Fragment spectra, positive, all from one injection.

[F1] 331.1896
55.0544	95	C4H7+
57.0698	57	C4H9+
79.0541	51	C6H7+
83.0130	76	C4H3O2+
83.0490	68	C5H7O+
91.0562	71
93.0711	43
95.0488	41	C6H7O+
97.0676	41
99.0794	46
105.0704	100	C8H9+
109.1012	64	C8H13+
121.1029	87
131.0859	68	C10H11+
137.0597	48	C8H9O2+
139.0379	43
145.1002	51
149.0951	51
163.0748	64	C10H11O2+
187.1123	76	C13H15O+
201.0890	40
203.0686	45
What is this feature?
Ion formula C20H27O4+; adduct and structure open. RT 13.5 min.

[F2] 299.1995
55.0550	96	C4H7+
57.0696	91	C4H9+
69.0319	24
69.0684	39
71.0858	25	C5H11+
83.0481	71
105.0696	100	C8H9+
109.0634	26
109.1006	62	C8H13+
141.0664	24
143.0822	25
156.0933	73	C12H12+•
157.1025	38
161.1331	49	C12H17+
169.1011	28	C13H13+
170.1070	23
173.0991	22
181.1004	28	C14H13+
196.1255	27	C15H16+•
197.0974	34
203.1428	39	C14H19O+
223.1501	52
Identity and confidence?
Ion formula C20H27O2+; adduct and structure open. RT 13.5 min.

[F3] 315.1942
69.0702	100	C5H9+
79.0531	59
81.0696	54	C6H9+
93.0703	30	C7H9+
95.0852	45	C7H11+
131.0843	37
143.0830	46
145.1012	39	C11H13+
147.1155	17
157.1019	51	C12H13+
159.0811	23	C11H11O+
160.0874	54	C11H12O+•
161.0959	54	C11H13O+
168.0936	36	C13H12+•
171.1074	36
175.0741	19
182.1078	16
186.1000	26
195.1171	55	C15H15+
203.1051	33
227.1436	21	C16H19O+
295.1863	19
Best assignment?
Ion formula C20H27O3+; adduct and structure open. RT 13.5 min.

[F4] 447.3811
57.0323	40
57.0697	96	C4H9+
69.0692	58	C5H9+
71.0858	49	C5H11+
83.0852	73	C6H11+
85.0998	56
97.1011	32	C7H13+
107.0861	100	C8H11+
121.1006	60	C9H13+
123.1158	53
135.1151	29
143.0851	30	C11H11+
145.1011	35	C11H13+
147.1152	58
149.1323	41	C11H17+
159.1169	97	C12H15+
171.1373	32	C10H19O2+
209.1528	51	C13H21O2+
227.1769	34
247.2410	84	C18H31+
253.1933	55
411.3622	61	C29H47O+
Best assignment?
Ion formula C29H51O3+; adduct and structure open. Likely class: Steroids and steroid derivatives. RT 13.7 min.

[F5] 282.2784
55.0542	51	C4H7+
57.0702	78	C4H9+
67.0545	10	C5H7+
69.0702	100	C5H9+
71.0474	11
71.0872	14
72.0457	20
79.0538	14	C6H7+
83.0480	7
83.0854	31	C6H11+
86.0602	9	C4H8NO+
93.0692	20	C7H9+
95.0852	10	C7H11+
97.0634	16
107.0840	14
111.1170	6	C8H15+
149.1324	7	C11H17+
170.1026	12
184.2041	9
186.1323	7
198.1342	13
261.0558	12
What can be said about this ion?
Ion formula C18H36NO+; adduct and structure open. RT 13.9 min.

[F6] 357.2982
55.0549	76	C4H7+
57.0340	15	C3H5O+
57.0701	50	C4H9+
59.0495	18	C3H7O+
67.0543	30	C5H7+
69.0707	100	C5H9+
71.0855	10	C5H11+
79.0529	9
81.0691	17	C6H9+
83.0862	49	C6H11+
93.0699	40	C7H9+
95.0855	31	C7H11+
97.0659	23
97.1024	51
101.0592	14	C5H9O2+
107.0859	49	C8H11+
109.1007	21	C8H13+
111.1136	11
121.1015	36	C9H13+
125.0956	15	C8H13O+
165.1647	21	C12H21+
247.2414	15	C18H31+
Which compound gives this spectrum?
[M+H]+ of MG 18:1, C21H40O4. RT 13.9 min.

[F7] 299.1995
57.0695	48	C4H9+
69.0702	43	C5H9+
93.0690	64	C7H9+
95.0500	44	C6H7O+
107.0848	100	C8H11+
121.0637	32
129.0700	45	C10H9+
131.0855	35	C10H11+
133.0999	42
143.0859	77	C11H11+
147.0777	55
156.0918	42
161.0970	59	C11H13O+
173.0947	72
173.1311	33
175.1483	47	C13H19+
183.1171	44	C14H15+
185.1296	50
203.1447	33
208.1245	34	C16H16+•
251.1422	57	C18H19O+
269.1516	39
Best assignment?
Ion formula C20H27O2+; adduct and structure open. RT 13.9 min.

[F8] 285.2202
55.0545	26	C4H7+
57.0338	13	C3H5O+
57.0692	13	C4H9+
67.0535	9	C5H7+
69.0692	34	C5H9+
81.0691	8	C6H9+
91.0529	30
93.0708	15	C7H9+
95.0846	14	C7H11+
105.0704	100	C8H9+
107.0865	12	C8H11+
109.1011	21	C8H13+
117.0696	19	C9H9+
119.0840	31
121.0647	14	C8H9O+
129.0696	14	C10H9+
147.1164	39	C11H15+
151.9476	26
174.1051	9
175.1102	16
182.1095	8
183.1105	8
What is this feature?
Ion formula C20H29O+; adduct and structure open. RT 14.0 min.

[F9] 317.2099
55.0187	46	C3H3O+
55.0547	93	C4H7+
69.0332	100	C4H5O+
69.0700	82	C5H9+
81.0710	74
93.0699	42	C7H9+
109.1009	36	C8H13+
117.0696	71	C9H9+
121.1010	51	C9H13+
125.0611	35
129.0692	37	C10H9+
157.1013	84	C12H13+
159.1178	83	C12H15+
175.1112	37	C12H15O+
187.1121	35	C13H15O+
197.1315	55
201.1260	57
211.1486	34	C16H19+
213.1651	36
238.1705	41
241.1606	64
243.1728	81
Best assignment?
Ion formula C20H29O3+; adduct and structure open. RT 14.0 min.
Candidates, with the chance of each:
5,6-epoxyretinoate, CC(C=CC12OC1(C)CCCC2(C)C)=CC=CC(C)=CC(=O)O as [M+H]+ (0.09)
PGI2, CCCCCC(O)C=CC1C(O)CC2OC(=CCCCC(=O)O)CC21 as [M+H-2H2O]+ (0.06)
hydroxyretinoate, CC(C=CC1=C(C)C(O)CCC1(C)C)=CC=CC(C)=CC(=O)O as [M+H]+ (0.03)
other (0.82)

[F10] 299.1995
55.0540	25	C4H7+
67.0545	100	C5H7+
69.0353	28
69.0683	55
81.0698	22	C6H9+
83.0508	52
93.0682	24
105.0358	29
105.0697	28	C8H9+
128.0605	25
135.0807	26	C9H11O+
141.0689	24
143.0855	23	C11H11+
159.1169	54	C12H15+
169.1017	24	C13H13+
172.0864	24
173.1321	36	C13H17+
182.1101	51	C14H14+•
183.1186	32
195.1181	31
196.1264	30
215.1416	58
Annotation?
Ion formula C20H27O2+; adduct and structure open. RT 14.0 min.
Candidates, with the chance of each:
CC(C=CC=C(C)C=CC1=C(C)CCC(=O)C1(C)C)=CC=O as [M+H]+ (0.13)
5,6-epoxyretinoate, CC(C=CC12OC1(C)CCCC2(C)C)=CC=CC(C)=CC(=O)O as [M+H-H2O]+ (0.13)
4-oxoretinal, CC(C=CC=C(C)C=CC1=C(C)C(=O)CCC1(C)C)=CC=O as [M+H]+ (0.10)
other (0.64)

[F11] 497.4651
55.0190	4
57.0705	5	C4H9+
61.0760	4
107.0846	3
133.1015	3
153.1235	2
197.2014	12	C12H25N2+
198.1856	100	C12H24NO+
215.2120	31	C12H27N2O+
278.2458	3
307.3100	22	C20H39N2+
308.1097	2
308.2957	98	C20H38NO+
308.9880	3
325.3215	15	C20H41N2O+
326.3047	5	C20H40NO2+
332.8253	2
461.4409	4
479.4541	6
Best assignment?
Likely formula C30H60N2O3 ([M+H]+, ion C30H61N2O3+). Likely class: Fatty Acyls. RT 14.0 min.
Candidates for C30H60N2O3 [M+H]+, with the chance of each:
N-[2-(decanoylamino)ethyl]-12-hydroxyoctadecanamide, CCCCCCCCCC(=O)NCCNC(=O)CCCCCCCCCCC(O)CCCCCC (0.48)
other (0.52)

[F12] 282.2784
55.0176	30	C3H3O+
55.0537	100	C4H7+
57.0326	28	C3H5O+
57.0695	17	C4H9+
69.0694	24	C5H9+
71.0847	12	C5H11+
79.0535	28	C6H7+
81.0705	6	C6H9+
83.0860	60	C6H11+
93.0701	12	C7H9+
107.0840	23
111.1143	3
155.0812	9
156.9931	2
178.0750	4
208.1360	2
240.2669	8
What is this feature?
Ion formula C18H36NO+; adduct and structure open. Likely class: Fatty Acyls. RT 14.0 min.

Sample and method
Organism or sample type: Sandwithia guyanensis
Instrument: 6520 Quadrupole Time-of-Flight LC/MS
Study design: Untargeted LC-MS/MS profiling of a Sandwithia guyanensis bark extract and its chromatographic fractions. The runs are fractions of one extract, so no group comparison is designed.
Preparation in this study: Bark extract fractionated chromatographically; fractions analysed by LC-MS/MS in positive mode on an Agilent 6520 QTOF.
Sample metadata: material: bark; fraction: F9
Dataset: Sandwithia guyanensis extract and fractions
Keywords: Sandwithia, Euphorbiaceae
MassIVE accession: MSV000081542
